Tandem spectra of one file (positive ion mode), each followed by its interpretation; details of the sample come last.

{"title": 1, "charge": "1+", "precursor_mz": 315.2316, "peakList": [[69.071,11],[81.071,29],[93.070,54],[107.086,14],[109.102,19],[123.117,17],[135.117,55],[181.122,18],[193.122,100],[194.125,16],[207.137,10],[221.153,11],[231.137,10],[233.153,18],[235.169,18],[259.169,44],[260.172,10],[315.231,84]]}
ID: C21H31O2+; most likely C21H30O2 as [M+H]+. No structure assigned. (p = 0.95). Observed at 1923 s.
Ranked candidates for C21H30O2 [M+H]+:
delta9-Tetrahydrocannabinol, CCCCCc1cc(O)c2c(c1)OC(C)(C)C1CCC(C)=CC21: 21%
Cannabidiol, C=C(C)C1CCC(C)=CC1c1c(O)cc(CCCCC)cc1O: 19%
Isotetrahydrocannabinol, C=C(C)C1CCC2(C)CC1c1c(O)cc(CCCCC)cc1O2: 4%
C=C(C)C1CCC=C(C)C1c1c(O)cc(CCCCC)cc1O: 4%
CC=CC1CCC(C)=CC1c1c(O)cc(CCCCC)cc1O: 4%
none of these: 48%

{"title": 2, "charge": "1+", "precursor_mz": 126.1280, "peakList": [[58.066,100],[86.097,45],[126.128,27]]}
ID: Ion formula C8H16N+; adduct and structure open. May be an in-source fragment. (p = 0.93). Observed at 1923 s.

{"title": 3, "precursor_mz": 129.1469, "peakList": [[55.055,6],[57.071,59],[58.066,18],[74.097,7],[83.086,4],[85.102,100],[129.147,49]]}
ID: No annotation. Observed at 1924 s.

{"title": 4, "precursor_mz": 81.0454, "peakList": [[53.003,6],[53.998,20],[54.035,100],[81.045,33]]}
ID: No annotation. Observed at 1924 s.

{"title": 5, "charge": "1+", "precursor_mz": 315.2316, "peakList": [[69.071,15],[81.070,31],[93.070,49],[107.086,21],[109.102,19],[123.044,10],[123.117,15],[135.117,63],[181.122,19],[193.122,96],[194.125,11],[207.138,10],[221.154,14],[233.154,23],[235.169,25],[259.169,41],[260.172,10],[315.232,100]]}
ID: C21H31O2+; most likely C21H30O2 as [M+H]+. No structure assigned. (p = 0.95). Observed at 1926 s.
Ranked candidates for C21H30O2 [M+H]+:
delta9-Tetrahydrocannabinol, CCCCCc1cc(O)c2c(c1)OC(C)(C)C1CCC(C)=CC21: 21%
Cannabidiol, C=C(C)C1CCC(C)=CC1c1c(O)cc(CCCCC)cc1O: 19%
Isotetrahydrocannabinol, C=C(C)C1CCC2(C)CC1c1c(O)cc(CCCCC)cc1O2: 4%
C=C(C)C1CCC=C(C)C1c1c(O)cc(CCCCC)cc1O: 4%
CC=CC1CCC(C)=CC1c1c(O)cc(CCCCC)cc1O: 4%
none of these: 48%

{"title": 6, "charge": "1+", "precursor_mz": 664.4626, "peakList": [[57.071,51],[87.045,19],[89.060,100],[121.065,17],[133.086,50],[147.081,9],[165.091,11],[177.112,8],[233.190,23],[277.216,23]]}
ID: C34H66NO11+; most likely C34H62O11 as [M+NH4]+. No structure assigned. (p = 0.98). Observed at 1926 s.
Ranked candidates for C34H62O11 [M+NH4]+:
Oxtoxynol-10, CC(C)(C)CC(C)(C)c1ccc(OCCOCCOCCOCCOCCOCCOCCOCCOCCOCCO)cc1: 48%
CCCCCCCCc1ccc(OCCOCCOCCOCCOCCOCCOCCOCCOCCOCCO)cc1: 10%
none of these: 42%

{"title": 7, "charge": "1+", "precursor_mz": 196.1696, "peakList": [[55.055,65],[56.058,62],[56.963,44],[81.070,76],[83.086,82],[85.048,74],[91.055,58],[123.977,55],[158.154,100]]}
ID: Main product ions: 158.154 C9H20NO+, 83.086 C6H11+, 81.070 C6H9+. Ion formula C12H22NO+; adduct and structure open. (p = 0.92). Observed at 1927 s.
Ranked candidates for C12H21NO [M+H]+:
5-cyclohexylazepan-2-one, O=C1CCC(C2CCCCC2)CCN1: 11%
1,2,2-trimethyl-4a,5,6,7,8,8a-hexahydro-3H-quinolin-4-one, CN1C2CCCCC2C(=O)CC1(C)C: 5%
5-cyclohexyl-5-ethylpyrrolidin-2-one, CCC1(C2CCCCC2)CCC(=O)N1: 5%
6-cyclohexyl-8-oxa-6-azabicyclo[3.2.1]octane, C1CCC(N2CC3CCCC2O3)CC1: 3%
none of these: 76%

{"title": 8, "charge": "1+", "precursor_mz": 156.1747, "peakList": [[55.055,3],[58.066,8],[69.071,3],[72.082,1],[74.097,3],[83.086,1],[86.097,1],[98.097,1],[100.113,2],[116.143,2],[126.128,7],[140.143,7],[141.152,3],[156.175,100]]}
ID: Ion formula C10H22N+; adduct and structure open. (p = 1.00). Observed at 1928 s.
Ranked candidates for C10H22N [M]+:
1,1,4,4-tetramethylazepan-1-ium, CC1(C)CCC[N+](C)(C)CC1: 10%
1,1,2,2,3,3-hexamethylpyrrolidin-1-ium, CC1(C)CC[N+](C)(C)C1(C)C: 4%
none of these: 86%

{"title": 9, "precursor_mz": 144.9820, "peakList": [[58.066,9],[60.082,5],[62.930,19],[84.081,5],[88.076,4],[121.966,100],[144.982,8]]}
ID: Not annotated. Observed at 1929 s.

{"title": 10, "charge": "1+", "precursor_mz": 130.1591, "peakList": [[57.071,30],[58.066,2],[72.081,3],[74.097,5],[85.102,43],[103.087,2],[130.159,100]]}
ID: Ion formula C8H20N+; adduct and structure open. Class: Organonitrogen compounds. (p = 0.97). Observed at 1929 s.

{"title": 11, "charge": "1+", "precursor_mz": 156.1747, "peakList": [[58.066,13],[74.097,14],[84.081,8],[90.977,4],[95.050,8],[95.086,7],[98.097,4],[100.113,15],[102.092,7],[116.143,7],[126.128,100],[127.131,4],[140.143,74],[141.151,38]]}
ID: Ion formula C10H22N+; adduct and structure open. (p = 0.99). Observed at 1929 s.

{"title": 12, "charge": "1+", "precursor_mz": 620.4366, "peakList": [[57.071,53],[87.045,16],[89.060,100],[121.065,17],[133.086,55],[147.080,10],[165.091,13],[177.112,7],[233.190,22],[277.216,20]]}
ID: Peaks explained: 133.086 C6H13O3+, 89.060 C4H9O2+. C32H62NO10+; most likely C32H58O10 as [M+NH4]+. No structure assigned. (p = 0.97). Observed at 1930 s.
Ranked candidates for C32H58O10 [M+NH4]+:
Igepal CA, CC(C)(C)CC(C)(C)c1ccc(OCCOCCOCCOCCOCCOCCOCCOCCOCCO)cc1: 48%
CCCCCCCCc1ccc(OCCOCCOCCOCCOCCOCCOCCOCCOCCO)cc1: 10%
none of these: 42%

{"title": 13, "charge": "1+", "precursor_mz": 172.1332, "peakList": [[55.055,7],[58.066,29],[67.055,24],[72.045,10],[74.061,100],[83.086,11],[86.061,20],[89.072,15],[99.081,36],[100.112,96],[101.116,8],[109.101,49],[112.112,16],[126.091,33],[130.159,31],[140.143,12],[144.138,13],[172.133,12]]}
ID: Ion formula C9H18NO2+; adduct and structure open. (p = 1.00). Observed at 1930 s.

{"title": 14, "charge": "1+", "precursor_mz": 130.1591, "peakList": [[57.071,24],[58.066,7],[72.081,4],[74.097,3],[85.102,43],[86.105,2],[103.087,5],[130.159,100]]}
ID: Ion formula C8H20N+; adduct and structure open. Class: Organonitrogen compounds. (p = 0.97). Observed at 1931 s.

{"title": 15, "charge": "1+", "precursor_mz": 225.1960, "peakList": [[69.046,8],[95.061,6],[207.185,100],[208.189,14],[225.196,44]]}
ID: C13H25N2O+; most likely C13H24N2O as [M+H]+. No structure assigned. (p = 0.96). Observed at 1932 s.
Ranked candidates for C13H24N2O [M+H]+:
1-(1H-imidazol-2-yl)decan-1-ol, CCCCCCCCCC(O)c1ncc[nH]1: 36%
1-(1H-imidazol-2-yl)decan-2-ol, CCCCCCCCC(O)Cc1ncc[nH]1: 12%
CCCCCCCCCC(O)c1cnc[nH]1 (in silico): 4%
none of these: 48%

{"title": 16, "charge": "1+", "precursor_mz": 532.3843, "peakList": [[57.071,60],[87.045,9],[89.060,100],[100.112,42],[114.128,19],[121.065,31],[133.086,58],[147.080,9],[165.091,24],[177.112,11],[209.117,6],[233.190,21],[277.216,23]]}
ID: Assigned ions: 277.216 C18H29O2+, 165.091 C10H13O2+, 121.065 C8H9O+, 57.071 C4H9+. Ion formula C28H54NO8+; adduct and structure open. Class: Benzene and substituted derivatives. (p = 1.00). Observed at 1932 s.

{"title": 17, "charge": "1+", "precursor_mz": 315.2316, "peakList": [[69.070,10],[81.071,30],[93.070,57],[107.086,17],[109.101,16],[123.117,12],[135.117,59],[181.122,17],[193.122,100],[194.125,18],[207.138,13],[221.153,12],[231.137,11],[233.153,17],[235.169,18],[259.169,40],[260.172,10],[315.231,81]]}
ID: C21H31O2+; most likely C21H30O2 as [M+H]+. No structure assigned. (p = 0.95). Observed at 1932 s.
Ranked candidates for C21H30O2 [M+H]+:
delta9-Tetrahydrocannabinol, CCCCCc1cc(O)c2c(c1)OC(C)(C)C1CCC(C)=CC21: 21%
Cannabidiol, C=C(C)C1CCC(C)=CC1c1c(O)cc(CCCCC)cc1O: 19%
Isotetrahydrocannabinol, C=C(C)C1CCC2(C)CC1c1c(O)cc(CCCCC)cc1O2: 4%
C=C(C)C1CCC=C(C)C1c1c(O)cc(CCCCC)cc1O: 4%
CC=CC1CCC(C)=CC1c1c(O)cc(CCCCC)cc1O: 4%
none of these: 48%

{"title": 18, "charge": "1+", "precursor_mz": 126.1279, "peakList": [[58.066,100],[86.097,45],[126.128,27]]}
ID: Ion formula C8H16N+; adduct and structure open. May be an in-source fragment. (p = 0.95). Observed at 1933 s.

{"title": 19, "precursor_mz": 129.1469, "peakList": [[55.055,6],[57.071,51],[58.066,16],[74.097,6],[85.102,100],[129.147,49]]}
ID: Unassigned. Observed at 1933 s.

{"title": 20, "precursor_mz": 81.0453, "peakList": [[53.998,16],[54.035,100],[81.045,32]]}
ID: No annotation. Observed at 1934 s.

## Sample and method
Study organism: Water
Sample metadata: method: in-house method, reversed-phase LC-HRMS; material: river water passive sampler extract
Tags: Network
